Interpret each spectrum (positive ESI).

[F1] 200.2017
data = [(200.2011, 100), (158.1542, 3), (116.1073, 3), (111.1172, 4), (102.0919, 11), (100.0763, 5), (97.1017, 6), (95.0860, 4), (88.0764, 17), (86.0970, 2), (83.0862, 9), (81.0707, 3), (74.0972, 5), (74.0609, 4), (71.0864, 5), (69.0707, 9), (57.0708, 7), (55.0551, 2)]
C12H26NO+; most likely C12H25NO as [M+H]+. No structure assigned. Estimated probability 0.92. Elutes at 15.8 min.
Peak assignments: 55.0551 = C4H7+ (C8H19NO lost); 57.0708 = C4H9+ (C8H17NO lost); 69.0707 = C5H9+ (C7H17NO lost); 71.0864 = C5H11+ (C7H15NO lost); 74.0609 = C3H8NO+ (C9H18 lost); 74.0972 = C4H12N+ (C8H14O lost); 81.0707 = C6H9+ (C6H17NO lost); 83.0862 = C6H11+ (C6H15NO lost); 86.0970 = C5H12N+ (C7H14O lost); 88.0764 = C4H10NO+ (C8H16 lost); 95.0860 = C7H11+ (C5H15NO lost); 97.1017 = C7H13+ (C5H13NO lost); 100.0763 = C5H10NO+ (C7H16 lost); 102.0919 = C5H12NO+ (C7H14 lost); 111.1172 = C8H15+ (C4H11NO lost); 116.1073 = C6H14NO+ (C6H12 lost); 158.1542 = C9H20NO+ (C3H6 lost); 200.2011 = C12H26NO+ precursor
Candidates for C12H25NO [M+H]+, with the chance of each: Dodecanamide, CCCCCCCCCCCC(N)=O, p=27%; other, p=73%

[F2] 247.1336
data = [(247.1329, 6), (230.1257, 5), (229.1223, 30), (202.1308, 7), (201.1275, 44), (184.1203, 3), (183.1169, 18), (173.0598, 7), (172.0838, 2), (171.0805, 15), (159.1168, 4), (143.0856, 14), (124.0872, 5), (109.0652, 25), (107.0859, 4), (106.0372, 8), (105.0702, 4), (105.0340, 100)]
C15H19O3+; most likely C15H18O3 as [M+H]+. No structure assigned. Likely class: Organooxygen compounds. Estimated probability 0.94. Elutes at 13.8 min.
Peak assignments: 105.0340 = C7H5O+ (C8H14O2 lost); 109.0652 = C7H9O+ (C8H10O2 lost); 143.0856 = C11H11+ (C4H8O3 lost); 171.0805 = C12H11O+ (C3H8O2 lost); 173.0598 = C11H9O2+ (C4H10O lost); 183.1169 = C14H15+ (CH2O2 + H2O lost); 201.1275 = C14H17O+ (CH2O2 lost); 229.1223 = C15H17O2+ (H2O lost); 247.1329 = C15H19O3+ precursor

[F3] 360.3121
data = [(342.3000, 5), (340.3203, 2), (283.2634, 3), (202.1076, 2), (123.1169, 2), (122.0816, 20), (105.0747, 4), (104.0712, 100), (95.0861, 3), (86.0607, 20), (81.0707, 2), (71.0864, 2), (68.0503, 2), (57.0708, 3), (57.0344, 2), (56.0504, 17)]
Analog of GABA-C16:0 (CCCCCCCCCCCCCCCC(=O)NCCCC(=O)O); mass difference +18.0106, +H2O. Ion formula C20H42NO4+. The link is tentative. Elutes at 13.9 min.
Peak assignments: 57.0708 = C4H9+; 71.0864 = C5H11+; 81.0707 = C6H9+; 86.0607 = C4H8NO+; 95.0861 = C7H11+; 104.0712 = C4H10NO2+; 122.0816 = C4H12NO3+

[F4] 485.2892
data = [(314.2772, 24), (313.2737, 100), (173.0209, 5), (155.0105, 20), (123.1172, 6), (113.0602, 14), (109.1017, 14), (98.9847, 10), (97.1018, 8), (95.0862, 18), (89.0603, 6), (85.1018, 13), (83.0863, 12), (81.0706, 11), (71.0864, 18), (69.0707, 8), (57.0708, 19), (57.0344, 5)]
[M+H]+ of LPG 16:0, C22H45O9P. Estimated probability 0.91. Elutes at 15.0 min.
Peak assignments: 57.0344 = C3H5O+; 57.0708 = C4H9+; 69.0707 = C5H9+; 71.0864 = C5H11+; 81.0706 = C6H9+; 83.0863 = C6H11+; 85.1018 = C6H13+; 89.0603 = C4H9O2+; 95.0862 = C7H11+; 97.1018 = C7H13+; 98.9847 = H4O4P+; 109.1017 = C8H13+; 113.0602 = C6H9O2+; 123.1172 = C9H15+; 155.0105 = C3H8O5P+; 173.0209 = C3H10O6P+; 313.2737 = C19H37O3+ (C3H9O6P lost)

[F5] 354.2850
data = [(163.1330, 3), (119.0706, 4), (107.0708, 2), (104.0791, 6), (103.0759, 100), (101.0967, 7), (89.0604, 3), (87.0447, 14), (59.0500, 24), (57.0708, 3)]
C17H40NO6+; most likely C17H36O6 as [M+NH4]+. No structure assigned. Estimated probability 0.95. Elutes at 15.3 min.
Peak assignments: 59.0500 = C3H7O+; 87.0447 = C4H7O2+; 101.0967 = C6H13O+; 103.0759 = C5H11O2+
Candidates for C17H36O6 [M+NH4]+, with the chance of each: CCCCOCCOCCOCOCCOCCOCCCC, p=42%; other, p=58%

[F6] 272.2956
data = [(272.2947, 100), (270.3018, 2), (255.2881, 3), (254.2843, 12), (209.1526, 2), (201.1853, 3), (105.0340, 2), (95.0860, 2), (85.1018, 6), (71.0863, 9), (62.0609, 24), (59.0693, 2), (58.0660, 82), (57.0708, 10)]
Composition C17H38NO+; not identified further. Estimated probability 0.99. Elutes at 14.5 min.
Peak assignments: 57.0708 = C4H9+; 58.0660 = C3H8N+; 62.0609 = C2H8NO+; 71.0863 = C5H11+; 85.1018 = C6H13+ (C11H25NO lost); 254.2843 = C17H36N+ (H2O lost); 272.2947 = C17H38NO+ precursor

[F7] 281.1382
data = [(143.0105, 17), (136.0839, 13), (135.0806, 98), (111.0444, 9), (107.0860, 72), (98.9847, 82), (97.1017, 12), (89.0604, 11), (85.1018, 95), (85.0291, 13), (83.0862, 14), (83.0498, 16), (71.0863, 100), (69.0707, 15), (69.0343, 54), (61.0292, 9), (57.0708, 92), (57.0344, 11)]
Composition C15H21O5+; not identified further. Estimated probability 0.99. Elutes at 14.3 min.
Peak assignments: 57.0344 = C3H5O+; 57.0708 = C4H9+; 61.0292 = C2H5O2+; 69.0343 = C4H5O+; 69.0707 = C5H9+; 71.0863 = C5H11+; 83.0498 = C5H7O+ (C10H14O4 lost); 83.0862 = C6H11+ (C9H10O5 lost); 85.0291 = C4H5O2+ (C11H16O3 lost); 85.1018 = C6H13+ (C9H8O5 lost); 89.0604 = C4H9O2+ (C11H12O3 lost); 97.1017 = C7H13+ (C8H8O5 lost); 107.0860 = C8H11+ (C7H10O5 lost); 111.0444 = C6H7O2+ (C9H14O3 lost); 135.0806 = C9H11O+ (C6H10O4 lost)

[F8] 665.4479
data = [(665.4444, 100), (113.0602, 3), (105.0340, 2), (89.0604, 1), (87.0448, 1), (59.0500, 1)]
C32H66NaO12+; most likely C32H66O12 as [M+Na]+. No structure assigned. Likely class: Organooxygen compounds. This ion alone may not settle the call. Estimated probability 0.91. Elutes at 15.9 min.
Peak assignments: 59.0500 = C3H7O+; 87.0448 = C4H7O2+; 89.0604 = C4H9O2+; 105.0340 = C7H5O+; 113.0602 = C6H9O2+; 665.4444 = C32H66NaO12+ precursor

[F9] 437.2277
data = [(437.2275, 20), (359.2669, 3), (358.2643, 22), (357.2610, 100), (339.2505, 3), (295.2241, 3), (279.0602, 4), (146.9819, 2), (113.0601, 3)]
C18H39NaO8P+; most likely C18H39O8P as [M+Na]+. No structure assigned. Estimated probability 0.99. Elutes at 15.3 min.
Peak assignments: 357.2610 = C18H38NaO5+ (HPO3 lost); 437.2275 = C18H39NaO8P+ precursor
Candidates for C18H39O8P [M+Na]+, with the chance of each: CCCCCCCCCCOCCOCCOCCOCCOP(=O)(O)O, p=48%; other, p=52%

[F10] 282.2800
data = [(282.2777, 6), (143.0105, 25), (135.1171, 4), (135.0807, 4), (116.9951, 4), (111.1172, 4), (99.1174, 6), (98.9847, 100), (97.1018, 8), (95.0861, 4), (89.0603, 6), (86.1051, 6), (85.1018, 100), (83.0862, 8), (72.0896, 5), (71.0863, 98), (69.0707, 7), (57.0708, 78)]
Composition C18H36NO+; not identified further. Estimated probability 0.99. Elutes at 14.5 min.
Peak assignments: 57.0708 = C4H9+; 69.0707 = C5H9+; 71.0863 = C5H11+; 83.0862 = C6H11+ (C12H25NO lost); 85.1018 = C6H13+ (C12H23NO lost); 95.0861 = C7H11+ (C11H25NO lost); 97.1018 = C7H13+ (C11H23NO lost); 99.1174 = C7H15+ (C11H21NO lost); 282.2777 = C18H36NO+ precursor

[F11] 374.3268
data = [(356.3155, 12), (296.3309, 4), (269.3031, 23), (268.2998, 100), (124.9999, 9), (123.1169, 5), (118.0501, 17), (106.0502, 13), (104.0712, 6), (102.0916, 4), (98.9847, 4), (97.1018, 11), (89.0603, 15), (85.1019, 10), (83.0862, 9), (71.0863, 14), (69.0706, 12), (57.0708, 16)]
Composition C21H44NO4+; not identified further. Estimated probability 0.99. Elutes at 16.0 min.
Peak assignments: 57.0708 = C4H9+; 69.0706 = C5H9+; 71.0863 = C5H11+; 83.0862 = C6H11+; 85.1019 = C6H13+; 97.1018 = C7H13+; 102.0916 = C5H12NO+; 104.0712 = C4H10NO2+; 106.0502 = C3H8NO3+; 118.0501 = C4H8NO3+; 123.1169 = C9H15+; 268.2998 = C18H38N+ (C3H6O4 lost); 296.3309 = C20H42N+ (CH2O4 lost); 356.3155 = C21H42NO3+ (H2O lost)

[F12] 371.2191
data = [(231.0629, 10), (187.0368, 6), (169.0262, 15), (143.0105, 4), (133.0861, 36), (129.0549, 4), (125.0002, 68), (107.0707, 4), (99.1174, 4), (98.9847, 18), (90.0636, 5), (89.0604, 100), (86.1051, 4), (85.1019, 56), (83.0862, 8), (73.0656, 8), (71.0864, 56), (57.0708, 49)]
C16H36O7P+; most likely C16H35O7P as [M+H]+. No structure assigned. Estimated probability 0.95. Elutes at 15.4 min.
Peak assignments: 57.0708 = C4H9+; 71.0864 = C5H11+; 73.0656 = C4H9O+; 83.0862 = C6H11+; 85.1019 = C6H13+; 89.0604 = C4H9O2+; 98.9847 = H4O4P+; 125.0002 = C2H6O4P+; 129.0549 = C6H9O3+; 143.0105 = C2H8O5P+; 169.0262 = C4H10O5P+; 187.0368 = C4H12O6P+ (C12H24O lost); 231.0629 = C6H16O7P+ (C10H20 lost)
Candidates for C16H35O7P [M+H]+, with the chance of each: 2-[2-(2-decoxyethoxy)ethoxy]ethyl dihydrogen phosphate, CCCCCCCCCCOCCOCCOCCOP(=O)(O)O (in silico), p=21%; other, p=79%

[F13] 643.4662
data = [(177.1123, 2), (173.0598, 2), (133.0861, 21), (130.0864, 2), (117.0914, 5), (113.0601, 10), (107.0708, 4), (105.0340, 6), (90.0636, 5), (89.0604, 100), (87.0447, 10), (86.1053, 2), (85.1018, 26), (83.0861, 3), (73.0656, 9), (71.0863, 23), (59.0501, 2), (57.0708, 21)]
Composition C32H67O12+; not identified further. Likely class: Organooxygen compounds. Estimated probability 0.98. Elutes at 15.9 min.
Peak assignments: 57.0708 = C4H9+; 71.0863 = C5H11+; 73.0656 = C4H9O+; 85.1018 = C6H13+; 87.0447 = C4H7O2+; 89.0604 = C4H9O2+; 105.0340 = C7H5O+; 107.0708 = C4H11O3+; 113.0601 = C6H9O2+; 117.0914 = C6H13O2+

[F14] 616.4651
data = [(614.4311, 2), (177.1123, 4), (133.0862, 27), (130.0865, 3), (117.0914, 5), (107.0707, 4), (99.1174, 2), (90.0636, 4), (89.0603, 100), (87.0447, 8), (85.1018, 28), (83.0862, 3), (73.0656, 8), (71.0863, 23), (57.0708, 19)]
C30H66NO11+; most likely C30H62O11 as [M+NH4]+. No structure assigned. Likely class: Organooxygen compounds. Estimated probability 0.98. Elutes at 16.0 min.
Peak assignments: 57.0708 = C4H9+; 71.0863 = C5H11+; 73.0656 = C4H9O+; 85.1018 = C6H13+; 87.0447 = C4H7O2+; 89.0603 = C4H9O2+; 117.0914 = C6H13O2+
Candidates for C30H62O11 [M+NH4]+, with the chance of each: CCCCCCCCCCOCCOCCOCCOCCOCCOCCOCCOCCOCCOCCO, p=46%; other, p=54%

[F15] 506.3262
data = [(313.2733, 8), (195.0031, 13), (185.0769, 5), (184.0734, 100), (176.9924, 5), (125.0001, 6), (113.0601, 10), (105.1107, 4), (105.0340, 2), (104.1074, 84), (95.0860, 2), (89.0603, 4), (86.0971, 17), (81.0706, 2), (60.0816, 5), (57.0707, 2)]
lysophosphatidylcholine; LPC 17:2; C25H48NO7P; [M+H]+. Double-bond position and branching are not determined. Elutes at 14.8 min.
Peak assignments: 60.0816 = C3H10N+; 86.0971 = C5H12N+; 104.1074 = C5H14NO+; 113.0601 = C6H9O2+; 125.0001 = C2H6O4P+; 184.0734 = C5H15NO4P+; 313.2733 = C19H37O3+ (C6H12NO4P lost)

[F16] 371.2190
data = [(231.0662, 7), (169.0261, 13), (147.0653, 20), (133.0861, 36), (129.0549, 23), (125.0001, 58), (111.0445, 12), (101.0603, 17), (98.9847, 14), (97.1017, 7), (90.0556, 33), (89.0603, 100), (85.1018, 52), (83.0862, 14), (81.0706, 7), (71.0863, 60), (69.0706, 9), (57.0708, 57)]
C16H36O7P+; most likely C16H35O7P as [M+H]+. No structure assigned. Likely class: Organic phosphoric acids and derivatives. Estimated probability 0.93. Elutes at 16.2 min.
Peak assignments: 57.0708 = C4H9+; 69.0706 = C5H9+; 71.0863 = C5H11+; 81.0706 = C6H9+; 83.0862 = C6H11+; 85.1018 = C6H13+; 89.0603 = C4H9O2+; 97.1017 = C7H13+; 98.9847 = H4O4P+; 101.0603 = C5H9O2+; 111.0445 = C6H7O2+; 125.0001 = C2H6O4P+; 129.0549 = C6H9O3+; 147.0653 = C6H11O4+; 169.0261 = C4H10O5P+
Candidates for C16H35O7P [M+H]+, with the chance of each: 2-[2-(2-decoxyethoxy)ethoxy]ethyl dihydrogen phosphate, CCCCCCCCCCOCCOCCOCCOP(=O)(O)O (in silico), p=21%; other, p=79%

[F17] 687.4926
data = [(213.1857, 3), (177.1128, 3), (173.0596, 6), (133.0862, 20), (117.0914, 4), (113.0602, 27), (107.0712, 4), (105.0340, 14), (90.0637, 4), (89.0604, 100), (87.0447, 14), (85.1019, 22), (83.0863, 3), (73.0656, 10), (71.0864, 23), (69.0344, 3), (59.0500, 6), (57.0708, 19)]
Composition C34H71O13+; not identified further. Likely class: Organooxygen compounds. Estimated probability 0.96. Elutes at 15.8 min.
Peak assignments: 57.0708 = C4H9+; 59.0500 = C3H7O+; 71.0864 = C5H11+; 73.0656 = C4H9O+; 85.1019 = C6H13+; 87.0447 = C4H7O2+; 89.0604 = C4H9O2+; 105.0340 = C7H5O+; 113.0602 = C6H9O2+; 173.0596 = C11H9O2+

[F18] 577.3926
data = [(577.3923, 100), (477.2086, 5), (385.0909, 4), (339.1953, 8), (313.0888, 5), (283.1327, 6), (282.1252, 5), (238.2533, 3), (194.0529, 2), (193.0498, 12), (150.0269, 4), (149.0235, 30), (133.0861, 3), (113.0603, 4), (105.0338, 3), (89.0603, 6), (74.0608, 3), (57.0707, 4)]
C28H58NaO10+; most likely C28H58O10 as [M+Na]+. No structure assigned. Likely class: Organooxygen compounds. This ion alone may not settle the call. Estimated probability 0.92. Elutes at 16.1 min.
Peak assignments: 57.0707 = C4H9+; 89.0603 = C4H9O2+; 105.0338 = C7H5O+; 113.0603 = C6H9O2+; 149.0235 = C8H5O3+; 193.0498 = C10H9O4+; 577.3923 = C28H58NaO10+ precursor

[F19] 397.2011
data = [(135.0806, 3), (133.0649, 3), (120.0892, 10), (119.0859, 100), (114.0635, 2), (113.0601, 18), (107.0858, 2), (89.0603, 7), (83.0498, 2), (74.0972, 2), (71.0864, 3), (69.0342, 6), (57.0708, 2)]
Composition C24H29O5+; not identified further. Estimated probability 0.96. Elutes at 14.4 min.
Peak assignments: 69.0342 = C4H5O+; 113.0601 = C6H9O2+; 119.0859 = C9H11+
Candidates for C24H30O6 [M+H-H2O]+, with the chance of each: Dimethyldibenzylidene sorbitol, Cc1ccc(C2OC3COC(c4ccc(C)c(C)c4)OC3C(C(O)CO)O2)cc1C, p=21%; Cc1ccc(C)c(C2OC3COC(c4cc(C)ccc4C)OC3C(C(O)CO)O2)c1, p=7%; other, p=72%

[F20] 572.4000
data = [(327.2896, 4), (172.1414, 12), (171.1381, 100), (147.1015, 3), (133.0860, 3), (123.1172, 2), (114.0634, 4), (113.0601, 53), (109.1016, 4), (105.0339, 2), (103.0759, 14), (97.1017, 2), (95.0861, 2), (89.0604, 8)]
C27H58NO11+; most likely C27H54O11 as [M+NH4]+. No structure assigned. Likely class: Fatty Acyls. Estimated probability 0.98. Elutes at 14.7 min.
Peak assignments: 89.0604 = C4H9O2+; 103.0759 = C5H11O2+; 113.0601 = C6H9O2+; 171.1381 = C10H19O2+
Candidates for C27H54O11 [M+NH4]+, with the chance of each: CCCCCCCC(=O)OCCOCCOCCOCCOCCOCCOCCOCCOCCOC, p=50%; other, p=50%

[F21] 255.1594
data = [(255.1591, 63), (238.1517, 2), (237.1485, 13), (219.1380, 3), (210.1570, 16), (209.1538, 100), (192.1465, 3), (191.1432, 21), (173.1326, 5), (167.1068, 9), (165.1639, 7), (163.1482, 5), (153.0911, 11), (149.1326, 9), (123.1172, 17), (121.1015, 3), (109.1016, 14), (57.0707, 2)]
C14H23O4+; most likely C14H22O4 as [M+H]+. No structure assigned. Estimated probability 0.96. Elutes at 13.6 min.
Peak assignments: 109.1016 = C8H13+ (C6H10O4 lost); 123.1172 = C9H15+ (C5H8O4 lost); 149.1326 = C11H17+ (C3H6O4 lost); 153.0911 = C9H13O2+ (C5H10O2 lost); 163.1482 = C12H19+ (C2H4O4 lost); 165.1639 = C12H21+ (C2H2O4 lost); 167.1068 = C10H15O2+ (C4H8O2 lost); 173.1326 = C13H17+ (CH6O4 lost); 191.1432 = C13H19O+ (CH2O2 + H2O lost); 209.1538 = C13H21O2+ (CH2O2 lost); 237.1485 = C14H21O3+ (H2O lost); 255.1591 = C14H23O4+ precursor

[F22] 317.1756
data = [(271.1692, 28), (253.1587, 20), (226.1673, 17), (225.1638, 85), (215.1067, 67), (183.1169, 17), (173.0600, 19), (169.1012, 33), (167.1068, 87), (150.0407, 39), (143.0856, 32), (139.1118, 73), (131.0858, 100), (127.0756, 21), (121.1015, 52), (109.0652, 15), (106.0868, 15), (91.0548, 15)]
C19H25O4+; most likely C19H24O4 as [M+H]+. No structure assigned. Estimated probability 0.76. Elutes at 14.6 min.
Peak assignments: 91.0548 = C7H7+; 109.0652 = C7H9O+; 121.1015 = C9H13+ (C10H12O4 lost); 127.0756 = C7H11O2+ (C12H14O2 lost); 131.0858 = C10H11+ (C9H14O4 lost); 139.1118 = C9H15O+ (C10H10O3 lost); 143.0856 = C11H11+ (C8H14O4 lost); 167.1068 = C10H15O2+ (C9H10O2 lost); 169.1012 = C13H13+ (C6H12O4 lost); 173.0600 = C11H9O2+ (C8H16O2 lost); 183.1169 = C14H15+ (C5H10O4 lost); 215.1067 = C14H15O2+ (C5H10O2 lost); 225.1638 = C17H21+ (C2H4O4 lost); 253.1587 = C18H21O+ (CH2O2 + H2O lost); 271.1692 = C18H23O2+ (CH2O2 lost)

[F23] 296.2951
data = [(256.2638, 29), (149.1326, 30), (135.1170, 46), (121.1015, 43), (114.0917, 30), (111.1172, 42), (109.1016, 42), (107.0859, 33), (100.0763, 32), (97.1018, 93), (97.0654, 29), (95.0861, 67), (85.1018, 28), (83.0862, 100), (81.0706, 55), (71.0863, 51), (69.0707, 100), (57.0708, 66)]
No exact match. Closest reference: FA 18:1 amide ([M+H]+ 282.2791), shifted by +14.0157 (+CH2). That gives C19H37NO ([M+H]+). Most simply one more CH2 (methylated form or homolog), position undetermined. Elutes at 16.0 min.
Peak assignments: 57.0708 = C4H9+; 69.0707 = C5H9+; 71.0863 = C5H11+; 81.0706 = C6H9+; 83.0862 = C6H11+; 85.1018 = C6H13+; 95.0861 = C7H11+; 97.0654 = C6H9O+ (C13H29N lost); 97.1018 = C7H13+ (C12H25NO lost); 100.0763 = C5H10NO+ (C14H28 lost); 107.0859 = C8H11+ (C11H27NO lost); 109.1016 = C8H13+ (C11H25NO lost); 111.1172 = C8H15+ (C11H23NO lost); 114.0917 = C6H12NO+ (C13H26 lost); 121.1015 = C9H13+ (C10H25NO lost); 135.1170 = C10H15+ (C9H23NO lost); 149.1326 = C11H17+ (C8H21NO lost)

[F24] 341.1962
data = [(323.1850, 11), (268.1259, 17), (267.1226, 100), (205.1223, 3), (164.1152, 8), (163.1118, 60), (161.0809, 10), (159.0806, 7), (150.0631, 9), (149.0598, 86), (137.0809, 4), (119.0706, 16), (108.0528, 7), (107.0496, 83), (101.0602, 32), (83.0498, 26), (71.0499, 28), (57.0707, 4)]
Composition C18H29O6+; not identified further. Estimated probability 1.00. Elutes at 13.7 min.
Peak assignments: 71.0499 = C4H7O+; 83.0498 = C5H7O+; 101.0602 = C5H9O2+; 107.0496 = C7H7O+; 119.0706 = C5H11O3+; 137.0809 = C5H13O4+; 149.0598 = C9H9O2+ (C9H20O4 lost); 159.0806 = C11H11O+ (C7H18O5 lost); 161.0809 = C7H13O4+ (C11H16O2 lost); 163.1118 = C11H15O+ (C7H14O5 lost); 267.1226 = C14H19O5+ (C4H10O lost); 323.1850 = C18H27O5+ (H2O lost)

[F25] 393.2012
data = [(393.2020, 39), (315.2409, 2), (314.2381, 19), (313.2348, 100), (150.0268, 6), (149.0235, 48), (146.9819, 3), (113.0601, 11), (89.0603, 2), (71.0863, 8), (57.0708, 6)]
C16H35NaO7P+; most likely C16H35O7P as [M+Na]+. No structure assigned. Likely class: Organic phosphoric acids and derivatives. Estimated probability 0.99. Elutes at 15.3 min.
Peak assignments: 57.0708 = C4H9+; 71.0863 = C5H11+; 113.0601 = C6H9O2+; 313.2348 = C16H34NaO4+ (HPO3 lost); 393.2020 = C16H35NaO7P+ precursor
Candidates for C16H35O7P [M+Na]+, with the chance of each: 2-[2-(2-decoxyethoxy)ethoxy]ethyl dihydrogen phosphate, CCCCCCCCCCOCCOCCOCCOP(=O)(O)O (in silico), p=16%; CCCCCC(CCC)COCCOCCOCCOP(=O)(O)O (in silico), p=3%; other, p=81%

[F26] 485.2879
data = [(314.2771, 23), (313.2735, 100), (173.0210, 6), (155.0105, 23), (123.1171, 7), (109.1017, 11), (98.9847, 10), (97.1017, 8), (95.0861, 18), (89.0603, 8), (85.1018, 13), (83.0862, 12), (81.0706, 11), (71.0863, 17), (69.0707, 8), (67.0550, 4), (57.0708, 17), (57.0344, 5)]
[M+H]+ of LPG 16:0, C22H45O9P. Estimated probability 0.92. Elutes at 16.1 min.
Peak assignments: 57.0344 = C3H5O+; 57.0708 = C4H9+; 69.0707 = C5H9+; 71.0863 = C5H11+; 81.0706 = C6H9+; 83.0862 = C6H11+; 85.1018 = C6H13+; 89.0603 = C4H9O2+; 95.0861 = C7H11+; 97.1017 = C7H13+; 98.9847 = H4O4P+; 109.1017 = C8H13+; 123.1171 = C9H15+; 155.0105 = C3H8O5P+; 173.0210 = C3H10O6P+; 313.2735 = C19H37O3+ (C3H9O6P lost)

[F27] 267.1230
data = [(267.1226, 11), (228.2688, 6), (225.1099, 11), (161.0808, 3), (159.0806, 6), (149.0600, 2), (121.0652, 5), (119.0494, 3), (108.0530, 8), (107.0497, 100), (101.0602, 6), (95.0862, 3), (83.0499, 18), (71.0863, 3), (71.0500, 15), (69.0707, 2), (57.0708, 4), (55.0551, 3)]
Composition C14H19O5+; not identified further. Estimated probability 0.99. Elutes at 13.7 min.
Peak assignments: 71.0500 = C4H7O+ (C10H12O4 lost); 83.0499 = C5H7O+ (C9H12O4 lost); 101.0602 = C5H9O2+ (C9H10O3 lost); 107.0497 = C7H7O+ (C7H12O4 lost); 121.0652 = C8H9O+ (C6H10O4 lost); 159.0806 = C11H11O+ (C3H8O4 lost); 267.1226 = C14H19O5+ precursor

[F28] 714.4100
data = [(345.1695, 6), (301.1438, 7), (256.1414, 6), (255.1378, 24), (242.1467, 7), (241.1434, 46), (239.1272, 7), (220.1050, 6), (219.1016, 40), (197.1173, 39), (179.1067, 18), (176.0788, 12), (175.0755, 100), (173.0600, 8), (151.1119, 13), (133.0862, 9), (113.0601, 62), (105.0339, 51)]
Unknown. Elutes at 14.6 min.

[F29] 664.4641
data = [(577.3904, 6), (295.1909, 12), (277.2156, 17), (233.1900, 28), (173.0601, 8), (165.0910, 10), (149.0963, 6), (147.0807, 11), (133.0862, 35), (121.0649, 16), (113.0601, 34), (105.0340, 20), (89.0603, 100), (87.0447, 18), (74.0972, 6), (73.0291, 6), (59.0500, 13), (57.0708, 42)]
C34H66NO11+; most likely C34H62O11 as [M+NH4]+. No structure assigned. Estimated probability 0.93. Elutes at 16.1 min.
Peak assignments: 57.0708 = C4H9+; 59.0500 = C3H7O+; 73.0291 = C3H5O2+; 87.0447 = C4H7O2+; 89.0603 = C4H9O2+; 105.0340 = C7H5O+; 113.0601 = C6H9O2+; 121.0649 = C8H9O+; 147.0807 = C10H11O+; 149.0963 = C10H13O+; 165.0910 = C10H13O2+; 173.0601 = C11H9O2+; 233.1900 = C16H25O+; 295.1909 = C17H27O4+
Candidates for C34H62O11 [M+NH4]+, with the chance of each: Oxtoxynol-10, CC(C)(C)CC(C)(C)c1ccc(OCCOCCOCCOCCOCCOCCOCCOCCOCCOCCO)cc1, p=53%; CCCCCCCCc1ccc(OCCOCCOCCOCCOCCOCCOCCOCCOCCOCCO)cc1, p=8%; other, p=39%

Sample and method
Sample origin: Theonella swinhoei
Mass spectrometer: Q Exactive
This injection: strain: yellow chemotype
Study: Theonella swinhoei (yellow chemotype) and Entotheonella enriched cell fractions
